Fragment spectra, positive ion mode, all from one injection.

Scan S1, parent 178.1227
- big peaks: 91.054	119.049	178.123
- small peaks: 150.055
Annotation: Ion formula C11H16NO+; adduct and structure open. Confidence 1.00. Elutes at 9.6 min.
Peaks:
- 178.123: C11H16NO+ precursor
- 119.049: C8H7O+
- 91.054: C7H7+
Candidates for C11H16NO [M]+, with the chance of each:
- [(E)-2-(4-hydroxyphenyl)ethenyl]-trimethylazanium, C[N+](C)(C)C=Cc1ccc(O)cc1 0.12
- trimethyl(phenacyl)azanium, C[N+](C)(C)CC(=O)c1ccccc1 0.10
- trimethyl-(4-methylbenzoyl)azanium, Cc1ccc(C(=O)[N+](C)(C)C)cc1 0.06
- (2-formylphenyl)methyl-trimethylazanium, C[N+](C)(C)Cc1ccccc1C=O 0.05
- other 0.67

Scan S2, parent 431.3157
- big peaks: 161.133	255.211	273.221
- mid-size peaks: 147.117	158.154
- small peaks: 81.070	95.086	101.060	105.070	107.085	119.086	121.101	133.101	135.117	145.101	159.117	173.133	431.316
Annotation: Likely formula C27H42O4 ([M+H]+, ion C27H43O4+). Confidence 0.94. Elutes at 9.7 min.
Peaks:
- 431.316: C27H43O4+ precursor
- 273.221: C19H29O+
- 255.211: C19H27+
- 173.133: C13H17+
- 161.133: C12H17+
- 159.117: C12H15+
- 147.117: C11H15+
- 145.101: C11H13+
- 135.117: C10H15+
- 133.101: C10H13+
- 121.101: C9H13+
- 119.086: C9H11+
- 107.085: C8H11+
- 105.070: C8H9+
- 101.060: C5H9O2+
- 95.086: C7H11+
- 81.070: C6H9+

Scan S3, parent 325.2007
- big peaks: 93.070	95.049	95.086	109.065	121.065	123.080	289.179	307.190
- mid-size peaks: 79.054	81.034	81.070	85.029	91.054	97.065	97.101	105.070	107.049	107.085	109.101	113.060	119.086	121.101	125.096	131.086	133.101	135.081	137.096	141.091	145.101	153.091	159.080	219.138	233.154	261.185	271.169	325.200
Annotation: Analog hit: FA 18:2;O3 | [M+H-2H2O]+ | delta +31.9898 | +O2. That gives C18H29O5+. The link is tentative. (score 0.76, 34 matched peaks). Elutes at 9.6 min.
Peaks:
- 325.200: C18H29O5+ precursor
- 307.190: C18H27O4+
- 289.179: C18H25O3+
- 271.169: C18H23O2+
- 261.185: C17H25O2+
- 153.091: C9H13O2+
- 145.101: C11H13+
- 141.091: C8H13O2+
- 137.096: C9H13O+
- 135.081: C9H11O+
- 133.101: C10H13+
- 131.086: C10H11+
- 125.096: C8H13O+
- 123.080: C8H11O+
- 121.101: C9H13+
- 121.065: C8H9O+
- 119.086: C9H11+
- 113.060: C6H9O2+
- 109.101: C8H13+
- 109.065: C7H9O+
- 107.085: C8H11+
- 107.049: C7H7O+
- 105.070: C8H9+
- 97.101: C7H13+
- 97.065: C6H9O+
- 95.086: C7H11+
- 95.049: C6H7O+
- 93.070: C7H9+
- 91.054: C7H7+
- 81.070: C6H9+
- 79.054: C6H7+

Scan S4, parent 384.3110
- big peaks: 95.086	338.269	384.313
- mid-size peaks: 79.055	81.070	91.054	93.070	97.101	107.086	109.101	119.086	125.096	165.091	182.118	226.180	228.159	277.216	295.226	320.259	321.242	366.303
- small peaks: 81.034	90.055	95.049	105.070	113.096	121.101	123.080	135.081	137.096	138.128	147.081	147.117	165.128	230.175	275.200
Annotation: Ion formula C22H42NO4+; adduct and structure open. Confidence 0.94. Elutes at 9.7 min.
Peaks:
- 384.313: C22H42NO4+ precursor
- 338.269: C20H36NO3+
- 321.242: C20H33O3+
- 320.259: C20H34NO2+
- 295.226: C18H31O3+
- 230.175: C12H24NO3+
- 228.159: C12H22NO3+
- 226.180: C13H24NO2+
- 182.118: C10H16NO2+
- 165.128: C11H17O+
- 165.091: C10H13O2+
- 147.117: C11H15+
- 147.081: C10H11O+
- 138.128: C9H16N+
- 137.096: C9H13O+
- 135.081: C9H11O+
- 125.096: C8H13O+
- 123.080: C8H11O+
- 121.101: C9H13+
- 119.086: C9H11+
- 113.096: C7H13O+
- 109.101: C8H13+
- 107.086: C8H11+
- 105.070: C8H9+
- 97.101: C7H13+
- 95.086: C7H11+
- 95.049: C6H7O+
- 93.070: C7H9+
- 91.054: C7H7+
- 90.055: C3H8NO2+
- 81.070: C6H9+
- 81.034: C5H5O+
- 79.055: C6H7+

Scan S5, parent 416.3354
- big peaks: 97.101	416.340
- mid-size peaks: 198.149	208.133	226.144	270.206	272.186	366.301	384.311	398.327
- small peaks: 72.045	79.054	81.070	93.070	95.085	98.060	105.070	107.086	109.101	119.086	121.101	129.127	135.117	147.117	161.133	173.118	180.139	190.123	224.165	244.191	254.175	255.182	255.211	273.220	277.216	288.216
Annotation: No confident match or formula. Elutes at 9.7 min.

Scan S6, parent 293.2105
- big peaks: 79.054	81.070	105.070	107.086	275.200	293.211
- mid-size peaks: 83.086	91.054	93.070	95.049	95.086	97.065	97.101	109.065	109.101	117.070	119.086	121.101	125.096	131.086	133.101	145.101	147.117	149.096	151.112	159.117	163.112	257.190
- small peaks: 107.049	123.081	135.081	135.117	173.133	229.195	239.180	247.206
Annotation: Ion formula C18H29O3+; adduct and structure open. Class: Fatty Acyls. Confidence 1.00. Elutes at 9.7 min.
Peaks:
- 293.211: C18H29O3+ precursor
- 275.200: C18H27O2+
- 257.190: C18H25O+
- 247.206: C17H27O+
- 239.180: C18H23+
- 229.195: C17H25+
- 173.133: C13H17+
- 163.112: C11H15O+
- 159.117: C12H15+
- 151.112: C10H15O+
- 149.096: C10H13O+
- 147.117: C11H15+
- 145.101: C11H13+
- 135.117: C10H15+
- 135.081: C9H11O+
- 133.101: C10H13+
- 131.086: C10H11+
- 125.096: C8H13O+
- 123.081: C8H11O+
- 121.101: C9H13+
- 119.086: C9H11+
- 117.070: C9H9+
- 109.101: C8H13+
- 109.065: C7H9O+
- 107.086: C8H11+
- 107.049: C7H7O+
- 105.070: C8H9+
- 97.101: C7H13+
- 97.065: C6H9O+
- 95.086: C7H11+
- 95.049: C6H7O+
- 93.070: C7H9+
- 91.054: C7H7+
- 83.086: C6H11+
- 81.070: C6H9+
- 79.054: C6H7+

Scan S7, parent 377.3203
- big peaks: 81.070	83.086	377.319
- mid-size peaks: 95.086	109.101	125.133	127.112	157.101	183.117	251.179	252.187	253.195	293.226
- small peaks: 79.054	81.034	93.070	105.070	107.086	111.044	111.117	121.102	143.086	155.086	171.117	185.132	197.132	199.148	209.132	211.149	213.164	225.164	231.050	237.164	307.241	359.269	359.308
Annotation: Ion formula C28H41+; adduct and structure open. Class: Steroids and steroid derivatives. Confidence 0.94. Elutes at 9.6 min.
Peaks:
- 377.319: C28H41+ precursor
- 293.226: C22H29+
- 253.195: C19H25+
- 252.187: C19H24+•
- 251.179: C19H23+
- 237.164: C18H21+
- 225.164: C17H21+
- 213.164: C16H21+
- 211.149: C16H19+
- 209.132: C16H17+
- 199.148: C15H19+
- 197.132: C15H17+
- 185.132: C14H17+
- 183.117: C14H15+
- 171.117: C13H15+
- 157.101: C12H13+
- 155.086: C12H11+
- 143.086: C11H11+
- 125.133: C9H17+
- 121.102: C9H13+
- 111.117: C8H15+
- 109.101: C8H13+
- 107.086: C8H11+
- 105.070: C8H9+
- 95.086: C7H11+
- 93.070: C7H9+
- 83.086: C6H11+
- 81.070: C6H9+
- 79.054: C6H7+
Candidates, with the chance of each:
- CC(C)C(C)C=CC(C)C1CCC2C3=CC=C4C=CCCC4(C)C3=CCC21C as [M+H]+ 0.10
- 1alpha-hydroxyvitamin D2, C=C1C(=CC=C2CCCC3(C)C2CCC3C(C)C=CC(C)C(C)C)CC(O)CC1O as [M+H-2H2O]+ 0.03
- other 0.87

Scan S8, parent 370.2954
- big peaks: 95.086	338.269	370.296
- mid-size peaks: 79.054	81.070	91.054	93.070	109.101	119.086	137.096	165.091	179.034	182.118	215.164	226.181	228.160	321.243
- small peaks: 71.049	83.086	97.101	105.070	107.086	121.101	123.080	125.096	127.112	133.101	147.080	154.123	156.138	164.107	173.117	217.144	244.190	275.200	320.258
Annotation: Ion formula C21H40NO4+; adduct and structure open. Confidence 1.00. Elutes at 9.6 min.
Peaks:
- 370.296: C21H40NO4+ precursor
- 338.269: C20H36NO3+
- 321.243: C20H33O3+
- 320.258: C20H34NO2+
- 275.200: C18H27O2+
- 244.190: C13H26NO3+
- 228.160: C12H22NO3+
- 226.181: C13H24NO2+
- 217.144: C11H21O4+
- 215.164: C12H23O3+
- 182.118: C10H16NO2+
- 173.117: C9H17O3+
- 165.091: C10H13O2+
- 164.107: C10H14NO+
- 156.138: C9H18NO+
- 154.123: C9H16NO+
- 147.080: C10H11O+
- 137.096: C9H13O+
- 133.101: C10H13+
- 127.112: C8H15O+
- 125.096: C8H13O+
- 123.080: C8H11O+
- 121.101: C9H13+
- 119.086: C9H11+
- 109.101: C8H13+
- 107.086: C8H11+
- 105.070: C8H9+
- 97.101: C7H13+
- 95.086: C7H11+
- 93.070: C7H9+
- 91.054: C7H7+
- 83.086: C6H11+
- 81.070: C6H9+
- 79.054: C6H7+
- 71.049: C4H7O+

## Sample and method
Source: Solanum lycopersicum
Acquired on: Q Exactive
Extract: methanol-water (1:1)
Method: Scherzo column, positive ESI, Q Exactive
Time: 1 days post planting
Material: Seedling
Study: Tomato Endophyte Positive Mode
MassIVE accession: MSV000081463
